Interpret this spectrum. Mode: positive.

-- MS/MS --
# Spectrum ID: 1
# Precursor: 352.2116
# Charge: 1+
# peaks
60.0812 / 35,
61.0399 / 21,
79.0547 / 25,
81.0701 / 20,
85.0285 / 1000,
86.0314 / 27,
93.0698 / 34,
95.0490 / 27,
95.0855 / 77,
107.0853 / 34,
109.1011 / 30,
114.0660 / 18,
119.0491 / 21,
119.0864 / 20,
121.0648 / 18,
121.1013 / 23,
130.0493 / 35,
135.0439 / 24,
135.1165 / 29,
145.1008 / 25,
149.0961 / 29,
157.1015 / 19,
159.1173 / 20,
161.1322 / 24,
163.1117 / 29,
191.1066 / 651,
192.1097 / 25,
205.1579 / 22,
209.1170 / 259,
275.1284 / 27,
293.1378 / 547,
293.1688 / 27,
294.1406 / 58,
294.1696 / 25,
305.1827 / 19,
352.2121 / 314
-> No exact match. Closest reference: Phenylpropionyl-carnitine, C[N+](C)(C)CC(CC(=O)O)OC(=O)CCc1ccccc1 ([M]+ 294.1700), shifted by +58.0419 (+C3H6O). Ion formula C19H30NO5+. Treat the relationship as a lead only. RT = 4.4 min.
Fragment ions: m/z 60.0812 C3H10N+; m/z 85.0285 C4H5O2+; m/z 163.1117 C11H15O+; m/z 191.1066 C12H15O2+; m/z 293.1378 C16H21O5+ (loss of C3H9N); m/z 294.1696 C16H24NO4+ (loss of C3H6O); m/z 352.2121 C19H30NO5+ precursor

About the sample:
Source: Homo sapiens
MS platform: Q Exactive
This injection: material: urine; method: C18 RP-UHPLC, positive mode, Q Exactive
Dataset: IIN - Seed Urine Data
